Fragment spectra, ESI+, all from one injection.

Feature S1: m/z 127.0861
55.0539, 22 (C4H7+ (loss of C2H4N2O)); 66.9815, 12; 82.0646, 43 (C5H8N+ (loss of CH3NO)); 85.0755, 100 (C4H9N2+ (loss of C2H2O)); 113.0340, 32
Identity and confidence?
The ion is C6H11N2O+. Retention 2.5 min. Collision energy 35.

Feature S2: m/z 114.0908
55.0175, 3 (C3H3O+ (loss of C3H9N)); 55.0539, 10 (C4H7+ (loss of C2H5NO)); 67.0539, 3 (C5H7+ (loss of CH5NO)); 69.0695, 15 (C5H9+ (loss of CH3NO)); 72.0803, 3 (C4H10N+ (loss of C2H2O)); 79.0538, 15 (C6H7+ (loss of H2O + NH3)); 95.0486, 3; 96.0802, 9 (C6H10N+ (loss of H2O)); 97.0643, 3 (C6H9O+ (loss of NH3)); 114.0908, 100 (C6H12NO+ precursor)
Annotation?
The ion is C6H12NO+. Retention 2.3 min. Collision energy 35.

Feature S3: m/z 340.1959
86.0957, 15; 87.0435, 44 (C4H7O2+); 89.0592, 44 (C4H9O2+); 103.0384, 100 (C4H7O3+); 133.0848, 27 (C6H13O3+); 147.0643, 19 (C6H11O4+); 163.8922, 16; 191.0898, 14 (C8H15O5+); 268.1980, 14; 340.1964, 33 (C14H30NO8+ precursor)
What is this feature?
The ion is C14H30NO8+. Retention 2.5 min. Collision energy 35.
Ranked candidates for C14H26O8 [M+NH4]+: 1,4,7,10,13,16,19-heptaoxacyclohenicosan-2-one, O=C1COCCOCCOCCOCCOCCOCCO1, p=12%; C=COCCOCCOCCOCCOCCOCC(=O)O, p=5%; CC(C)(C)OC(=O)COCCOCCOCCOCC(=O)O, p=3%; something else, p=80%

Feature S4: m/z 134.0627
56.0491, 18 (C3H6N+ (loss of C2H6OS)); 59.9899, 53 (CH2NS+ (loss of C4H10O)); 60.0313, 5; 68.8950, 4; 78.0003, 8 (CH4NOS+ (loss of C4H8)); 88.0210, 40 (C3H6NS+ (loss of C2H6O)); 93.0308, 5; 106.0314, 28 (C3H8NOS+ (loss of C2H4)); 116.0523, 16 (C5H10NS+ (loss of H2O)); 134.0627, 100 (C5H12NOS+ precursor)
What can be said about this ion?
C5H12NOS+; most likely C5H11NOS as [M+H]+. No structure assigned. Retention 2.3 min. Collision energy 35.

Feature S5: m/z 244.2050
67.0537, 4 (C5H7+); 81.0693, 8 (C6H9+); 96.8876, 3; 108.0345, 3; 123.1161, 4 (C9H15+); 172.1111, 7 (C12H14N+ (loss of C5H12)); 244.2049, 100 (C17H26N+ precursor)
Identity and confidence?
The ion is C17H26N+. Retention 2.4 min. Collision energy 35.

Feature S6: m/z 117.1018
57.0694, 15 (C4H9+ (loss of CH4N2O)); 71.0939, 10; 72.0439, 39 (C3H6NO+ (loss of C2H7N)); 72.0804, 100 (C4H10N+ (loss of CH3NO)); 74.0960, 88 (C4H12N+ (loss of HNCO)); 100.0751, 43 (C5H10NO+ (loss of NH3)); 117.1018, 29 (C5H13N2O+ precursor)
What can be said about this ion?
C5H13N2O+; most likely C5H12N2O as [M+H]+. No structure assigned. Class: Organic carbonic acids and derivatives. Retention 2.3 min. Collision energy 35.
Ranked candidates for C5H12N2O [M+H]+: 1,1-diethylurea, CCN(CC)C(N)=O, p=48%; something else, p=52%

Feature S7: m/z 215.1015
54.0599, 5; 70.0647, 67 (C4H8N+); 98.0595, 100 (C5H8NO+); 98.9836, 6; 114.0909, 19 (C6H12NO+); 126.0544, 12 (C6H8NO2+ (loss of C3H7NO2)); 130.0855, 11 (C6H12NO2+ (loss of C3H3NO2)); 133.8480, 6; 137.0951, 6; 145.9828, 5
What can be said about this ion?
C9H15N2O4+; most likely C9H14N2O4 as [M+H]+. No structure assigned. Class: Carboxylic acids and derivatives. Retention 2.3 min. Collision energy 35.
Ranked candidates for C9H14N2O4 [M+H]+: CC(NC(=O)C1CCCN1C=O)C(=O)O (in silico), p=19%; something else, p=81%

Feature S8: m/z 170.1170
55.0539, 100 (C4H7+); 71.0983, 16; 79.0538, 23 (C6H7+ (loss of C3H9NO2)); 83.0850, 28 (C6H11+ (loss of C3H5NO2)); 93.0567, 37 (C6H7N+•); 100.9619, 12; 107.0851, 44 (C8H11+ (loss of CH5NO2)); 117.0337, 16; 125.0955, 25 (C8H13O+ (loss of CH3NO)); 150.8627, 13
Which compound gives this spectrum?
The ion is C9H16NO2+. Retention 2.5 min. Collision energy 35.

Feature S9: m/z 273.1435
84.0803, 6 (C5H10N+); 86.0960, 4 (C5H12N+); 128.0700, 100 (C6H10NO2+); 195.1120, 6 (C10H15N2O2+ (loss of C2H6O3)); 227.1379, 7 (C11H19N2O3+ (loss of CH2O2))
Identity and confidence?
C12H21N2O5+; most likely C12H20N2O5 as [M+H]+. No structure assigned. Class: Carboxylic acids and derivatives. Retention 2.4 min. Collision energy 35.
Ranked candidates for C12H20N2O5 [M+H]+: COC(=O)N1CCCC1C(=O)NC(C(=O)O)C(C)C (in silico), p=22%; something else, p=78%

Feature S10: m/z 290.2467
72.0803, 8 (C4H10N+); 203.1419, 14 (C14H19O+ (loss of C5H13N)); 219.1733, 100 (C15H23O+ (loss of C4H9N))
Best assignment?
The ion is C19H32NO+. Class: Benzene and substituted derivatives. Retention 2.4 min. Collision energy 35.

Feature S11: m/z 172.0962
60.9944, 19; 62.0017, 18 (C4N+); 67.9580, 21; 68.0491, 49 (C4H6N+); 72.0440, 51 (C3H6NO+); 81.0256, 20; 85.0258, 20; 100.0751, 71 (C5H10NO+ (loss of C3H4O2)); 172.0960, 100 (C8H14NO3+ precursor)
Annotation?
The ion is C8H14NO3+. Retention 2.5 min. Collision energy 35.

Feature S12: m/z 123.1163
55.9768, 21; 77.0651, 20; 79.0539, 43 (C6H7+ (loss of C3H8)); 80.0490, 28; 81.0694, 100 (C6H9+ (loss of C3H6)); 96.9145, 20; 111.0546, 34; 118.0635, 19; 123.1164, 30 (C9H15+ precursor)
Annotation?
The ion is C9H15+. Retention 2.4 min. Collision energy 35.

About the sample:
Organism: Homo sapiens
MS platform: Obitrap ID-X Tribrid
Method: HILIC, positive ESI, metabolomics
Material: tibial bone
Time: 2-10 days (fresh, pre-placement)
Clinical group: deceased body donor
Decomposition stage: Fresh
Dataset: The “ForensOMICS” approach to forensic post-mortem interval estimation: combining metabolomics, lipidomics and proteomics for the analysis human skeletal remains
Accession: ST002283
